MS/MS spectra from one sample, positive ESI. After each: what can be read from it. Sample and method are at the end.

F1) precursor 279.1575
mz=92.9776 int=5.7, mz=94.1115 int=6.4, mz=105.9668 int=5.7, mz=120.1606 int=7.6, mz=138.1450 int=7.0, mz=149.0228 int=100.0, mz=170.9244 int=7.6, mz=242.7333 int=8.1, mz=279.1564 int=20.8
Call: C16H23O4+; most likely C16H22O4 as [M+H]+. No structure assigned. Likely class: Benzene and substituted derivatives. Confidence 0.93. It comes off at 0.3 min.
Chance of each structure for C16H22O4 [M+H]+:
  Octyl hydrogen phthalate, CCCCCCCCOC(=O)c1ccccc1C(=O)O, p=30%
  Diisobutyl phthalate, CC(C)COC(=O)c1ccccc1C(=O)OCC(C)C, p=6%
  Dibutyl phthalate, CCCCOC(=O)c1ccccc1C(=O)OCCCC, p=5%
  other, p=59%
Peak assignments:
  279.1564: C16H23O4+ precursor
  149.0228: C8H5O3+ (C8H18O lost)

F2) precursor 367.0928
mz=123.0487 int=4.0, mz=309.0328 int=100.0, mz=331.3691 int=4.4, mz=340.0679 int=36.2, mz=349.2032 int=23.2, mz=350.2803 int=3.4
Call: Unassigned. It comes off at 0.5 min.

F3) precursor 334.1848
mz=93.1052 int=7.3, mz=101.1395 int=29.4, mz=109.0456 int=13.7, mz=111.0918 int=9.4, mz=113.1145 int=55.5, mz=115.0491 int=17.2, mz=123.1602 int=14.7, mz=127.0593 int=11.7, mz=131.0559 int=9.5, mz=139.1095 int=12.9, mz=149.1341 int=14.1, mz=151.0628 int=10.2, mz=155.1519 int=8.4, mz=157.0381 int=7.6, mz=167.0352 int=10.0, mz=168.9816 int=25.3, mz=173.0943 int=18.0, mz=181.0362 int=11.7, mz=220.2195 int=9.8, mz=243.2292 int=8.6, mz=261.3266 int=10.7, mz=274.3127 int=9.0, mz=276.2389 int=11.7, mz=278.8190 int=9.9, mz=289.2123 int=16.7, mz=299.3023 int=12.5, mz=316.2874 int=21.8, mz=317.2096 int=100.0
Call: Unknown. It comes off at 1.3 min.

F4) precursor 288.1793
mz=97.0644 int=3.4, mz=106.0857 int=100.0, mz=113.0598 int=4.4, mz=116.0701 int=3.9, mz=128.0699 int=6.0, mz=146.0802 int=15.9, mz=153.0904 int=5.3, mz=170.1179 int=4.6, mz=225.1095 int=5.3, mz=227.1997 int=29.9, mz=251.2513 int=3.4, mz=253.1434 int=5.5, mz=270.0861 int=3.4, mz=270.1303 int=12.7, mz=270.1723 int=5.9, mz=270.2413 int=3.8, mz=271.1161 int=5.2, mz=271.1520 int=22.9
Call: The ion is C14H26NO5+. Confidence 0.95. It comes off at 2.7 min.
Peak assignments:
  271.1520: C14H23O5+ (NH3 lost)
  253.1434: C14H21O4+ (H2O + NH3 lost)
  170.1179: C9H16NO2+ (C5H10O3 lost)
  153.0904: C9H13O2+ (C5H13NO3 lost)
  113.0598: C6H9O2+ (C8H17NO3 lost)

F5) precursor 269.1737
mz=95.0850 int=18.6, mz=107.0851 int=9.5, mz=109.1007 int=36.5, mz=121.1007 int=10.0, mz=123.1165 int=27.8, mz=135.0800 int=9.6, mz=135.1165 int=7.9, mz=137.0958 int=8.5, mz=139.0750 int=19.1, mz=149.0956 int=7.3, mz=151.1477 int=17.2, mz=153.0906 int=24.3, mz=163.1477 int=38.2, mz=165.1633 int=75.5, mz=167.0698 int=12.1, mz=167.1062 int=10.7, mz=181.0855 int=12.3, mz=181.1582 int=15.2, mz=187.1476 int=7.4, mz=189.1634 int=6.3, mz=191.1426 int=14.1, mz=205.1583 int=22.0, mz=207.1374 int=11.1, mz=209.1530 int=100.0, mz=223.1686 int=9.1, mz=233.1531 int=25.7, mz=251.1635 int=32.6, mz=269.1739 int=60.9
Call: The ion is C15H25O4+. Confidence 0.99. It comes off at 2.7 min.
Peak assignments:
  269.1739: C15H25O4+ precursor
  251.1635: C15H23O3+ (H2O lost)
  233.1531: C15H21O2+ (2 H2O lost)
  223.1686: C14H23O2+ (CH2O2 lost)
  209.1530: C13H21O2+ (C2H4O2 lost)
  207.1374: C13H19O2+ (C2H6O2 lost)
  205.1583: C14H21O+ (CH2O2 + H2O lost)
  191.1426: C13H19O+ (C2H6O3 lost)
  189.1634: C14H21+ (CH4O4 lost)
  187.1476: C14H19+ (CH6O4 lost)
  181.1582: C12H21O+ (C3H4O3 lost)
  181.0855: C10H13O3+ (C5H12O lost)
  167.1062: C10H15O2+ (C5H10O2 lost)
  167.0698: C9H11O3+ (C6H14O lost)
  165.1633: C12H21+ (C3H4O4 lost)
  163.1477: C12H19+ (C3H6O4 lost)
  153.0906: C9H13O2+ (C6H12O2 lost)
  151.1477: C11H19+ (C4H6O4 lost)
  149.0956: C10H13O+ (C5H12O3 lost)
  139.0750: C8H11O2+ (C7H14O2 lost)
  137.0958: C9H13O+ (C6H12O3 lost)
  135.1165: C10H15+ (C5H10O4 lost)
  135.0800: C9H11O+ (C6H14O3 lost)
  123.1165: C9H15+ (C6H10O4 lost)
  121.1007: C9H13+ (C6H12O4 lost)
  109.1007: C8H13+ (C7H12O4 lost)
  107.0851: C8H11+ (C7H14O4 lost)
  95.0850: C7H11+ (C8H14O4 lost)

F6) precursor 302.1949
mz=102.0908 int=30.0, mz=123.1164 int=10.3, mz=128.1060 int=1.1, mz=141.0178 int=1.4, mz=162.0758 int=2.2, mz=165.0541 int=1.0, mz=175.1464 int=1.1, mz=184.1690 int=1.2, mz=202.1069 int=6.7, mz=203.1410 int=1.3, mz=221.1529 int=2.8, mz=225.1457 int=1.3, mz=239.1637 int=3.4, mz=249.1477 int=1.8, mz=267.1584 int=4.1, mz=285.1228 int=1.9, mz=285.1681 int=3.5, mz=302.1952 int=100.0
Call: The ion is C15H28NO5+. Confidence 1.00. It comes off at 2.8 min.
Peak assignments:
  302.1952: C15H28NO5+ precursor
  285.1681: C15H25O5+ (NH3 lost)
  267.1584: C15H23O4+ (H2O + NH3 lost)
  249.1477: C15H21O3+ (2 H2O + NH3 lost)
  239.1637: C14H23O3+ (CH5NO2 lost)
  221.1529: C14H21O2+ (CH7NO3 lost)
  202.1069: C9H16NO4+ (C6H12O lost)
  162.0758: C6H12NO4+ (C9H16O lost)
  141.0178: C6H5O4+ (C9H23NO lost)
  123.1164: C9H15+ (C6H13NO5 lost)
  102.0908: C5H12NO+

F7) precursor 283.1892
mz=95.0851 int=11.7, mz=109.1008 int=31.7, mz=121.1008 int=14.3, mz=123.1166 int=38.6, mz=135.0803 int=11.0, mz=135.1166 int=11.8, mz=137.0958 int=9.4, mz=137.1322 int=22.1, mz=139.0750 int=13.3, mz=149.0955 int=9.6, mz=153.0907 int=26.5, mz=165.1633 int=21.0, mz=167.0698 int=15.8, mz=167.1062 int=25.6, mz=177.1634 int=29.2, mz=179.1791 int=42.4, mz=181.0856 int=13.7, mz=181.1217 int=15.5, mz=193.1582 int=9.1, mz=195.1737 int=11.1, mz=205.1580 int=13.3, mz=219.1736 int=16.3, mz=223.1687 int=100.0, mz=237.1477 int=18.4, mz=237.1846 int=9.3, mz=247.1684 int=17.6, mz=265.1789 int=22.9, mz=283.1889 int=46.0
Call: C16H27O4+; most likely C16H26O4 as [M+H]+. No structure assigned. Confidence 0.87. It comes off at 2.9 min.
Peak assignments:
  283.1889: C16H27O4+ precursor
  265.1789: C16H25O3+ (H2O lost)
  247.1684: C16H23O2+ (2 H2O lost)
  237.1846: C15H25O2+ (CH2O2 lost)
  237.1477: C14H21O3+ (C2H6O lost)
  223.1687: C14H23O2+ (C2H4O2 lost)
  219.1736: C15H23O+ (CH2O2 + H2O lost)
  205.1580: C14H21O+ (C2H6O3 lost)
  195.1737: C13H23O+ (C3H4O3 lost)
  193.1582: C13H21O+ (C3H6O3 lost)
  181.1217: C11H17O2+ (C5H10O2 lost)
  181.0856: C10H13O3+ (C6H14O lost)
  179.1791: C13H23+ (C3H4O4 lost)
  177.1634: C13H21+ (C3H6O4 lost)
  167.1062: C10H15O2+ (C6H12O2 lost)
  167.0698: C9H11O3+ (C7H16O lost)
  165.1633: C12H21+ (C4H6O4 lost)
  153.0907: C9H13O2+ (C7H14O2 lost)
  149.0955: C10H13O+ (C6H14O3 lost)
  139.0750: C8H11O2+ (C8H16O2 lost)
  137.1322: C10H17+ (C6H10O4 lost)
  137.0958: C9H13O+ (C7H14O3 lost)
  135.1166: C10H15+ (C6H12O4 lost)
  135.0803: C9H11O+ (C7H16O3 lost)
  123.1166: C9H15+ (C7H12O4 lost)
  121.1008: C9H13+ (C7H14O4 lost)
  109.1008: C8H13+ (C8H14O4 lost)
  95.0851: C7H11+ (C9H16O4 lost)

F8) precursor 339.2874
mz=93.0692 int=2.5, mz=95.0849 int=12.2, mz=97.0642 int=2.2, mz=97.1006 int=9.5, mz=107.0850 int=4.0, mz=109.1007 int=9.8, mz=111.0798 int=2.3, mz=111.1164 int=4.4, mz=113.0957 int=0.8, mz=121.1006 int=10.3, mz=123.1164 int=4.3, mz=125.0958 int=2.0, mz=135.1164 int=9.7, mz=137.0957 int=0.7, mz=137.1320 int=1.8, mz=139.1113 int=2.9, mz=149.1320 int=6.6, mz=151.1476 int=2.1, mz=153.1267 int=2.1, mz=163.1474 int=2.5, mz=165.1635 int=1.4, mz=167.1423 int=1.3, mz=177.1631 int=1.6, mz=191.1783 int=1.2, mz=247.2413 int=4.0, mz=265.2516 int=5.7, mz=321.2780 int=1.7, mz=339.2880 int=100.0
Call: The ion is C21H39O3+. Possibly formed in the source. Confidence 1.00. It comes off at 3.3 min.
Peak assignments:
  339.2880: C21H39O3+ precursor
  321.2780: C21H37O2+ (H2O lost)
  265.2516: C18H33O+ (C3H6O2 lost)
  247.2413: C18H31+ (C3H8O3 lost)
  191.1783: C14H23+ (C7H16O3 lost)
  177.1631: C13H21+ (C8H18O3 lost)
  167.1423: C11H19O+ (C10H20O2 lost)
  165.1635: C12H21+ (C9H18O3 lost)
  163.1474: C12H19+ (C9H20O3 lost)
  153.1267: C10H17O+ (C11H22O2 lost)
  151.1476: C11H19+ (C10H20O3 lost)
  149.1320: C11H17+ (C10H22O3 lost)
  139.1113: C9H15O+
  137.1320: C10H17+
  137.0957: C9H13O+
  135.1164: C10H15+
  125.0958: C8H13O+
  123.1164: C9H15+
  121.1006: C9H13+
  113.0957: C7H13O+
  111.1164: C8H15+
  111.0798: C7H11O+
  109.1007: C8H13+
  107.0850: C8H11+
  97.1006: C7H13+
  97.0642: C6H9O+
  95.0849: C7H11+
  93.0692: C7H9+

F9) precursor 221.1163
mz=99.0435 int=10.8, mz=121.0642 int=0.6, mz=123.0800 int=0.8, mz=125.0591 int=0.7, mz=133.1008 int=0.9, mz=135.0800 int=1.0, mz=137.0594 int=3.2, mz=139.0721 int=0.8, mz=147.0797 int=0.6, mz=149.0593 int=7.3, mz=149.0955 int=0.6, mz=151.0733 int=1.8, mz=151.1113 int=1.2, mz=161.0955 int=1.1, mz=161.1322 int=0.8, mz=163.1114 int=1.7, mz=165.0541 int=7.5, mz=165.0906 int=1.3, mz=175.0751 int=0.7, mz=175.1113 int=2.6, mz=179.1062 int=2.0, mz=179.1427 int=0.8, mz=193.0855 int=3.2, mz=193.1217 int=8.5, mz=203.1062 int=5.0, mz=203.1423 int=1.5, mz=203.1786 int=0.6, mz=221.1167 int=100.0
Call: The ion is C13H17O3+. Confidence 1.00. It comes off at 3.7 min.
Peak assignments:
  221.1167: C13H17O3+ precursor
  203.1062: C13H15O2+ (H2O lost)
  193.1217: C12H17O2+ (CO lost)
  193.0855: C11H13O3+ (C2H4 lost)
  179.1062: C11H15O2+ (C2H2O lost)
  175.1113: C12H15O+ (CH2O2 lost)
  175.0751: C11H11O2+ (C2H6O lost)
  165.0906: C10H13O2+ (C3H4O lost)
  165.0541: C9H9O3+ (C4H8 lost)
  163.1114: C11H15O+ (C2H2O2 lost)
  161.0955: C11H13O+ (C2H4O2 lost)
  151.1113: C10H15O+ (C3H2O2 lost)
  149.0955: C10H13O+ (C3H4O2 lost)
  149.0593: C9H9O2+ (C4H8O lost)
  147.0797: C10H11O+ (C3H6O2 lost)
  137.0594: C8H9O2+ (C5H8O lost)
  135.0800: C9H11O+ (C4H6O2 lost)
  133.1008: C10H13+ (C3H4O3 lost)
  125.0591: C7H9O2+ (C6H8O lost)
  123.0800: C8H11O+ (C5H6O2 lost)
  121.0642: C8H9O+ (C5H8O2 lost)
  99.0435: C5H7O2+ (C8H10O lost)

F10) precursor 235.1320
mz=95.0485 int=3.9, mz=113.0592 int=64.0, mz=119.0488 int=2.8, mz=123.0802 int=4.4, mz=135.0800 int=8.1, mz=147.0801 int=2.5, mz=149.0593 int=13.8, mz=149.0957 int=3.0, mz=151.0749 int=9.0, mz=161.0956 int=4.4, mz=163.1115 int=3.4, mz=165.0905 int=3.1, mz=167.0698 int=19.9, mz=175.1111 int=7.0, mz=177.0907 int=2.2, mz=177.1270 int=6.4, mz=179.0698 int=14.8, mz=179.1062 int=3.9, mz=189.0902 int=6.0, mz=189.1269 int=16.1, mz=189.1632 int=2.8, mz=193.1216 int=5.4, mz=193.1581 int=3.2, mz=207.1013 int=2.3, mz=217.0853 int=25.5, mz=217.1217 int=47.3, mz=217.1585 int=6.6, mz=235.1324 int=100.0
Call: C14H19O3+; most likely C14H18O3 as [M+H]+. No structure assigned. Confidence 0.93. It comes off at 3.7 min.
Peak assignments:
  235.1324: C14H19O3+ precursor
  217.1217: C14H17O2+ (H2O lost)
  193.1216: C12H17O2+ (C2H2O lost)
  189.1269: C13H17O+ (CH2O2 lost)
  189.0902: C12H13O2+ (C2H6O lost)
  179.1062: C11H15O2+ (C3H4O lost)
  179.0698: C10H11O3+ (C4H8 lost)
  177.1270: C12H17O+ (C2H2O2 lost)
  175.1111: C12H15O+ (C2H4O2 lost)
  167.0698: C9H11O3+ (C5H8 lost)
  165.0905: C10H13O2+ (C4H6O lost)
  163.1115: C11H15O+ (C3H4O2 lost)
  161.0956: C11H13O+ (C3H6O2 lost)
  151.0749: C9H11O2+ (C5H8O lost)
  149.0957: C10H13O+ (C4H6O2 lost)
  149.0593: C9H9O2+ (C5H10O lost)
  135.0800: C9H11O+ (C5H8O2 lost)
  123.0802: C8H11O+ (C6H8O2 lost)
  119.0488: C8H7O+ (C6H12O2 lost)
  113.0592: C6H9O2+ (C8H10O lost)
  95.0485: C6H7O+ (C8H12O2 lost)

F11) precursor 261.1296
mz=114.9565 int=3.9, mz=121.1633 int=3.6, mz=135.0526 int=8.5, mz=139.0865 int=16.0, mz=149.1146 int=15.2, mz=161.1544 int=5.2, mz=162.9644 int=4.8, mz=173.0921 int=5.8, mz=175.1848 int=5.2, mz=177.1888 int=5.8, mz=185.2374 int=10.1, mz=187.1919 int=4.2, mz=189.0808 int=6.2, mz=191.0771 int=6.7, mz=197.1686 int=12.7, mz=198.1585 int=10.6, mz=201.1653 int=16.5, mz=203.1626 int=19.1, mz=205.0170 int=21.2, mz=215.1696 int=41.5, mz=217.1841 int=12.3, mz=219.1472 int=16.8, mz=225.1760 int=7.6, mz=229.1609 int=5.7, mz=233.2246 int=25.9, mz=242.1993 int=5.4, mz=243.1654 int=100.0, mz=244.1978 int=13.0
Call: Unassigned. It comes off at 3.8 min.

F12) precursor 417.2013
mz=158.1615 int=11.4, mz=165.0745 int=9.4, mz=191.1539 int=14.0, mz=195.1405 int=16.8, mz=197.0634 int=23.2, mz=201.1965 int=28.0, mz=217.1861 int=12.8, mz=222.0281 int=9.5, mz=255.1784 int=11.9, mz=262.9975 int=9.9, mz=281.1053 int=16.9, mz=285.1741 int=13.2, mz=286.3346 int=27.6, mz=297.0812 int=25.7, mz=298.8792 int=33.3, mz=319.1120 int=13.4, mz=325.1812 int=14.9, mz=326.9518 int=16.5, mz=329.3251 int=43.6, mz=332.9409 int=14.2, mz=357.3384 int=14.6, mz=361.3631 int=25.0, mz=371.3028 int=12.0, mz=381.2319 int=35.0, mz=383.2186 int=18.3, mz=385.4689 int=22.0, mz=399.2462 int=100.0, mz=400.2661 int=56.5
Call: No annotation. It comes off at 4.2 min.

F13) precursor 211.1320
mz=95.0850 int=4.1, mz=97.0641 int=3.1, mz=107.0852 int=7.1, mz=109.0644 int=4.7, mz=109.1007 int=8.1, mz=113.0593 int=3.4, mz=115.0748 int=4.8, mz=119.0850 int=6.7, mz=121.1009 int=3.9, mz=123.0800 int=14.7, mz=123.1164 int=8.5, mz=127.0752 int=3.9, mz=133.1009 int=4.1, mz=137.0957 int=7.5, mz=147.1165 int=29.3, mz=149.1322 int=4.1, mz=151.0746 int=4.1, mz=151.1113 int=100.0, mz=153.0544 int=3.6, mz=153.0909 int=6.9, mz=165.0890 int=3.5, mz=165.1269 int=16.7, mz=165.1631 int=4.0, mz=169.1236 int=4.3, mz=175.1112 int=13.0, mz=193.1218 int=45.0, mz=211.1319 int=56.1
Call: Level 3: related to the [M+H]+ ion of Methyl jasmonate, CCC=CCC1C(=O)CCC1CC(=O)OC, with -CH2 (-14.0157 Da). Ion C12H19O3+, neutral C12H18O3. The link is tentative. It comes off at 4.8 min.
Peak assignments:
  211.1319: C12H19O3+ precursor
  193.1218: C12H17O2+ (H2O lost)
  175.1112: C12H15O+ (2 H2O lost)
  165.1269: C11H17O+ (CH2O2 lost)
  151.1113: C10H15O+ (C2H4O2 lost)
  151.0746: C9H11O2+ (C3H8O lost)
  149.1322: C11H17+ (CH2O3 lost)
  147.1165: C11H15+ (CH2O2 + H2O lost)
  137.0957: C9H13O+ (C3H6O2 lost)
  133.1009: C10H13+ (C2H6O3 lost)
  123.1164: C9H15+ (C3H4O3 lost)
  123.0800: C8H11O+ (C4H8O2 lost)
  121.1009: C9H13+ (C3H6O3 lost)
  119.0850: C9H11+ (C3H8O3 lost)
  109.1007: C8H13+ (C4H6O3 lost)
  109.0644: C7H9O+ (C5H10O2 lost)
  107.0852: C8H11+ (C4H8O3 lost)
  97.0641: C6H9O+ (C6H10O2 lost)
  95.0850: C7H11+ (C5H8O3 lost)

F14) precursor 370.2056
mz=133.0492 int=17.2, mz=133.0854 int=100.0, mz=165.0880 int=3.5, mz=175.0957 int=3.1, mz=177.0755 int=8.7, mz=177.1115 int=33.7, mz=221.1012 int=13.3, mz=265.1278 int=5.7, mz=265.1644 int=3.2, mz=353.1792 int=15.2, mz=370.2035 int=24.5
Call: Ion C15H32NO9+; neutral C15H28O9, RDBE 2; structure open. It comes off at 4.9 min.
Peak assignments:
  370.2035: C15H32NO9+ precursor
  353.1792: C15H29O9+ (NH3 lost)
  265.1278: C11H21O7+ (C4H11NO2 lost)
  221.1012: C9H17O6+ (C6H15NO3 lost)
  177.1115: C8H17O4+ (C7H15NO5 lost)
  177.0755: C7H13O5+ (C8H19NO4 lost)
  133.0854: C6H13O3+
  133.0492: C5H9O4+

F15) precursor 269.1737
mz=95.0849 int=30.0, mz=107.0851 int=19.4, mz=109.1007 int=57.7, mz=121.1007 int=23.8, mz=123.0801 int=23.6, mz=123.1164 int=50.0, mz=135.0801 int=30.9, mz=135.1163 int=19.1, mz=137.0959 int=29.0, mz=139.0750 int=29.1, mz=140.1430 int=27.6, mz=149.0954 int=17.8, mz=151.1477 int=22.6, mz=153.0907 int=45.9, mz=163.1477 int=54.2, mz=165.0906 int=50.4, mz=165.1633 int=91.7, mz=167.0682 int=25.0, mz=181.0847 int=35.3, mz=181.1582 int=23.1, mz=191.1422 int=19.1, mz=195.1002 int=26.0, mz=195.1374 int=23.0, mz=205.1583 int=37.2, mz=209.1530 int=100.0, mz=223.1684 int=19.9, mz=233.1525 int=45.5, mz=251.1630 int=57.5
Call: The ion is C15H25O4+. Confidence 0.99. It comes off at 5.1 min.
Peak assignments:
  251.1630: C15H23O3+ (H2O lost)
  233.1525: C15H21O2+ (2 H2O lost)
  223.1684: C14H23O2+ (CH2O2 lost)
  209.1530: C13H21O2+ (C2H4O2 lost)
  205.1583: C14H21O+ (CH2O2 + H2O lost)
  195.1374: C12H19O2+ (C3H6O2 lost)
  195.1002: C11H15O3+ (C4H10O lost)
  191.1422: C13H19O+ (C2H6O3 lost)
  181.1582: C12H21O+ (C3H4O3 lost)
  181.0847: C10H13O3+ (C5H12O lost)
  165.1633: C12H21+ (C3H4O4 lost)
  165.0906: C10H13O2+ (C5H12O2 lost)
  163.1477: C12H19+ (C3H6O4 lost)
  153.0907: C9H13O2+ (C6H12O2 lost)
  151.1477: C11H19+ (C4H6O4 lost)
  149.0954: C10H13O+ (C5H12O3 lost)
  139.0750: C8H11O2+ (C7H14O2 lost)
  137.0959: C9H13O+ (C6H12O3 lost)
  135.1163: C10H15+ (C5H10O4 lost)
  135.0801: C9H11O+ (C6H14O3 lost)
  123.1164: C9H15+ (C6H10O4 lost)
  123.0801: C8H11O+ (C7H14O3 lost)
  121.1007: C9H13+ (C6H12O4 lost)
  109.1007: C8H13+ (C7H12O4 lost)
  107.0851: C8H11+ (C7H14O4 lost)
  95.0849: C7H11+ (C8H14O4 lost)

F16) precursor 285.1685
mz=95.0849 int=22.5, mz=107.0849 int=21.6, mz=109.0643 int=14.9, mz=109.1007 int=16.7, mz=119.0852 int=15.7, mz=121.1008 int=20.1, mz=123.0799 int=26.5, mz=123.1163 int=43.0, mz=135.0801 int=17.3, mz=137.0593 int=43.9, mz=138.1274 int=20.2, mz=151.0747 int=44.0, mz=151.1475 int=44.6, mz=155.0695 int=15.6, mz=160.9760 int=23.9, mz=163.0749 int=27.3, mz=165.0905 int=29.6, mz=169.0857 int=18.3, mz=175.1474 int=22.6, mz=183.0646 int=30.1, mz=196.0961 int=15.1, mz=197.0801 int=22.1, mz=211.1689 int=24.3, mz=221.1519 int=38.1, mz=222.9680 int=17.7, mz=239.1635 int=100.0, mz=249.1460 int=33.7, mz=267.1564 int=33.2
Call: C15H25O5+; most likely C15H24O5 as [M+H]+. No structure assigned. Confidence 0.94. It comes off at 5.2 min.
Peak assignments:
  239.1635: C14H23O3+ (CH2O2 lost)
  221.1519: C14H21O2+ (CH2O2 + H2O lost)
  211.1689: C13H23O2+ (C2H2O3 lost)
  197.0801: C10H13O4+ (C5H12O lost)
  183.0646: C9H11O4+ (C6H14O lost)
  175.1474: C13H19+ (C2H6O5 lost)
  169.0857: C9H13O3+ (C6H12O2 lost)
  165.0905: C10H13O2+ (C5H12O3 lost)
  155.0695: C8H11O3+ (C7H14O2 lost)
  151.1475: C11H19+ (C4H6O5 lost)
  151.0747: C9H11O2+ (C6H14O3 lost)
  137.0593: C8H9O2+ (C7H16O3 lost)
  135.0801: C9H11O+ (C6H14O4 lost)
  123.1163: C9H15+ (C6H10O5 lost)
  123.0799: C8H11O+ (C7H14O4 lost)
  121.1008: C9H13+ (C6H12O5 lost)
  119.0852: C9H11+ (C6H14O5 lost)
  109.1007: C8H13+ (C7H12O5 lost)
  109.0643: C7H9O+ (C8H16O4 lost)
  107.0849: C8H11+ (C7H14O5 lost)
  95.0849: C7H11+ (C8H14O5 lost)

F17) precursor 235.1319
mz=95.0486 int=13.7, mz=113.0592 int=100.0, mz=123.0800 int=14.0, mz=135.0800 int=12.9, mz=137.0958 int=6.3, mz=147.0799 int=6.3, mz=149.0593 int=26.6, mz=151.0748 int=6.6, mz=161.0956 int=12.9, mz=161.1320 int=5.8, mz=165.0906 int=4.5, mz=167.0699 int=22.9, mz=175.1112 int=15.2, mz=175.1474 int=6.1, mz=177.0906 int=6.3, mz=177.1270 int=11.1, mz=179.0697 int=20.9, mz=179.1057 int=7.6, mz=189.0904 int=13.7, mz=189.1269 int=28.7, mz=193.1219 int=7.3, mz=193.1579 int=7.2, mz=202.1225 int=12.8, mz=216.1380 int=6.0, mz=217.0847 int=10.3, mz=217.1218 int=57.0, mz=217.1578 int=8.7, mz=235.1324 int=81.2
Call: The ion is C14H19O3+. Confidence 1.00. It comes off at 5.3 min.
Peak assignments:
  235.1324: C14H19O3+ precursor
  217.1218: C14H17O2+ (H2O lost)
  193.1219: C12H17O2+ (C2H2O lost)
  189.1269: C13H17O+ (CH2O2 lost)
  189.0904: C12H13O2+ (C2H6O lost)
  179.1057: C11H15O2+ (C3H4O lost)
  179.0697: C10H11O3+ (C4H8 lost)
  177.1270: C12H17O+ (C2H2O2 lost)
  177.0906: C11H13O2+ (C3H6O lost)
  175.1112: C12H15O+ (C2H4O2 lost)
  167.0699: C9H11O3+ (C5H8 lost)
  165.0906: C10H13O2+ (C4H6O lost)
  161.1320: C12H17+ (C2H2O3 lost)
  161.0956: C11H13O+ (C3H6O2 lost)
  151.0748: C9H11O2+ (C5H8O lost)
  149.0593: C9H9O2+ (C5H10O lost)
  147.0799: C10H11O+ (C4H8O2 lost)
  137.0958: C9H13O+ (C5H6O2 lost)
  135.0800: C9H11O+ (C5H8O2 lost)
  123.0800: C8H11O+ (C6H8O2 lost)
  113.0592: C6H9O2+ (C8H10O lost)
  95.0486: C6H7O+ (C8H12O2 lost)

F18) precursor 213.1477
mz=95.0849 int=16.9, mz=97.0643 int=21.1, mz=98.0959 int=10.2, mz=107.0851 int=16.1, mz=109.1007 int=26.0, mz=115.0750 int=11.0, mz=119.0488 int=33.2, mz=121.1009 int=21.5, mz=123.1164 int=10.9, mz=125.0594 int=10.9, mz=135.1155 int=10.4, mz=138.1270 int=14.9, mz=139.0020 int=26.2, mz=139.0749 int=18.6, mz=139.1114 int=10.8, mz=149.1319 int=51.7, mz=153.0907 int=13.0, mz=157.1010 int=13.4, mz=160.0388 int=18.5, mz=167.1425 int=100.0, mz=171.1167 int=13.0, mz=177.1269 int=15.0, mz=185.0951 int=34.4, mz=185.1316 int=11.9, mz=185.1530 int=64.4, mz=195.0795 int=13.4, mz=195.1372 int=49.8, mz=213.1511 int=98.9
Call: The ion is C12H21O3+. Confidence 1.00. It comes off at 5.6 min.
Peak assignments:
  195.1372: C12H19O2+ (H2O lost)
  185.1530: C11H21O2+ (CO lost)
  177.1269: C12H17O+ (2 H2O lost)
  167.1425: C11H19O+ (CH2O2 lost)
  153.0907: C9H13O2+ (C3H8O lost)
  149.1319: C11H17+ (CH2O2 + H2O lost)
  139.1114: C9H15O+ (C3H6O2 lost)
  139.0749: C8H11O2+ (C4H10O lost)
  135.1155: C10H15+ (C2H6O3 lost)
  125.0594: C7H9O2+ (C5H12O lost)
  123.1164: C9H15+ (C3H6O3 lost)
  121.1009: C9H13+ (C3H8O3 lost)
  115.0750: C6H11O2+ (C6H10O lost)
  109.1007: C8H13+ (C4H8O3 lost)
  107.0851: C8H11+ (C4H10O3 lost)
  97.0643: C6H9O+ (C6H12O2 lost)
  95.0849: C7H11+ (C5H10O3 lost)

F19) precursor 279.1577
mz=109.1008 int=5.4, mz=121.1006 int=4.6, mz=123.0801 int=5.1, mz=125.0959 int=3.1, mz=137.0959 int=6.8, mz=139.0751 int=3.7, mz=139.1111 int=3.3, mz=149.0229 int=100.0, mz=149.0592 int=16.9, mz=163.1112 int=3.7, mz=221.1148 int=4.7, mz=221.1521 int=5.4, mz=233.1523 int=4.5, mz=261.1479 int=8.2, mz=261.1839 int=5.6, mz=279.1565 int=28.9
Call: The ion is C16H23O4+. Likely class: Benzene and substituted derivatives. Confidence 1.00. It comes off at 5.7 min.
Peak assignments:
  279.1565: C16H23O4+ precursor
  261.1479: C16H21O3+ (H2O lost)
  233.1523: C15H21O2+ (CH2O2 lost)
  221.1521: C14H21O2+ (C2H2O2 lost)
  149.0592: C9H9O2+ (C7H14O2 lost)
  149.0229: C8H5O3+ (C8H18O lost)
  137.0959: C9H13O+ (C7H10O3 lost)
  123.0801: C8H11O+ (C8H12O3 lost)
  121.1006: C9H13+ (C7H10O4 lost)
  109.1008: C8H13+ (C8H10O4 lost)

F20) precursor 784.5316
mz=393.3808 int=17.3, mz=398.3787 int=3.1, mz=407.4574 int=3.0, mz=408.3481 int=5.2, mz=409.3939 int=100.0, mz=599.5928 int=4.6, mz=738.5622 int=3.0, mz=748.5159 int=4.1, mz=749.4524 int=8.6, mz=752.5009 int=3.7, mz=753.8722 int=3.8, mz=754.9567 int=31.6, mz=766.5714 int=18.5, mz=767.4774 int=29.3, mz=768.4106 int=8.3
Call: No confident match or formula. It comes off at 6.2 min.

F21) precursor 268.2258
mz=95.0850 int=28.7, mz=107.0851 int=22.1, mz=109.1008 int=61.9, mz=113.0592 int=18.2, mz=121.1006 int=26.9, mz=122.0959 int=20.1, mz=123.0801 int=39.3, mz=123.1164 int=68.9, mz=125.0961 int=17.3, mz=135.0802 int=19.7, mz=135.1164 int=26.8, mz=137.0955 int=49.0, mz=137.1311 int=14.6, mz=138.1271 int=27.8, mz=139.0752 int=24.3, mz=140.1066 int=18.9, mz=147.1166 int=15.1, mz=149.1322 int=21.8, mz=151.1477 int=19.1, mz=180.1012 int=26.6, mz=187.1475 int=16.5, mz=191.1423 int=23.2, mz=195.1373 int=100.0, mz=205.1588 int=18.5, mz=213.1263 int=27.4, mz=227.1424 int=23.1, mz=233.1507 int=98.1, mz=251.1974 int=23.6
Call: The ion is C16H30NO2+. Confidence 1.00. It comes off at 6.2 min.
Peak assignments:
  205.1588: C14H21O+ (C2H9NO lost)
  195.1373: C12H19O2+ (C4H11N lost)
  191.1423: C13H19O+ (C3H11NO lost)
  187.1475: C14H19+ (C2H11NO2 lost)
  151.1477: C11H19+ (C5H11NO2 lost)
  149.1322: C11H17+ (C5H13NO2 lost)
  147.1166: C11H15+ (C5H15NO2 lost)
  139.0752: C8H11O2+ (C8H19N lost)
  137.1311: C10H17+ (C6H13NO2 lost)
  137.0955: C9H13O+ (C7H17NO lost)
  135.1164: C10H15+ (C6H15NO2 lost)
  135.0802: C9H11O+ (C7H19NO lost)
  125.0961: C8H13O+ (C8H17NO lost)
  123.1164: C9H15+ (C7H15NO2 lost)
  123.0801: C8H11O+ (C8H19NO lost)
  121.1006: C9H13+ (C7H17NO2 lost)
  113.0592: C6H9O2+ (C10H21N lost)
  109.1008: C8H13+ (C8H17NO2 lost)
  107.0851: C8H11+ (C8H19NO2 lost)
  95.0850: C7H11+ (C9H19NO2 lost)

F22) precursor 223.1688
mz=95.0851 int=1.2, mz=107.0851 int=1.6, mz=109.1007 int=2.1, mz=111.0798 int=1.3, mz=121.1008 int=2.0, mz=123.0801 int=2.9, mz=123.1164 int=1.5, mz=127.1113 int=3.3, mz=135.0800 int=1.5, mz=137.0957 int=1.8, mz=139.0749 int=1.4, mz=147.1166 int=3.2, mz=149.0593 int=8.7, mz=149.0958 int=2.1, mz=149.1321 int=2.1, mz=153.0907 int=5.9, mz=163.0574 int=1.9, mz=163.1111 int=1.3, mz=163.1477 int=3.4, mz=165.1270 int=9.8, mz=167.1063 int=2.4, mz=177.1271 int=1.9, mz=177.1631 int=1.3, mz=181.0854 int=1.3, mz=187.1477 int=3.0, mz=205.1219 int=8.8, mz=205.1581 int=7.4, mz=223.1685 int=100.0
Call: C14H23O2+; most likely C14H22O2 as [M+H]+. No structure assigned. Confidence 0.97. It comes off at 6.6 min.
Peak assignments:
  223.1685: C14H23O2+ precursor
  205.1581: C14H21O+ (H2O lost)
  187.1477: C14H19+ (2 H2O lost)
  177.1631: C13H21+ (CH2O2 lost)
  177.1271: C12H17O+ (C2H6O lost)
  167.1063: C10H15O2+ (C4H8 lost)
  165.1270: C11H17O+ (C3H6O lost)
  163.1477: C12H19+ (C2H4O2 lost)
  163.1111: C11H15O+ (C3H8O lost)
  153.0907: C9H13O2+ (C5H10 lost)
  149.1321: C11H17+ (C3H6O2 lost)
  149.0958: C10H13O+ (C4H10O lost)
  147.1166: C11H15+ (C3H8O2 lost)
  139.0749: C8H11O2+ (C6H12 lost)
  137.0957: C9H13O+ (C5H10O lost)
  135.0800: C9H11O+ (C5H12O lost)
  127.1113: C8H15O+ (C6H8O lost)
  123.1164: C9H15+ (C5H8O2 lost)
  123.0801: C8H11O+ (C6H12O lost)
  121.1008: C9H13+ (C5H10O2 lost)
  111.0798: C7H11O+ (C7H12O lost)
  109.1007: C8H13+ (C6H10O2 lost)
  107.0851: C8H11+ (C6H12O2 lost)
  95.0851: C7H11+ (C7H12O2 lost)

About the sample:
Species: Homo sapiens
Mass spectrometer: LTQ Orbitrap Velos
This injection: method: lipidomics, positive mode, HSS T3 column, LTQ Orbitrap Velos; treatment: icMERS-CoV infection; time: 24 h; material: primary human microvascular endothelial cells; extract: MPLEx chloroform phase (lipids)
Study: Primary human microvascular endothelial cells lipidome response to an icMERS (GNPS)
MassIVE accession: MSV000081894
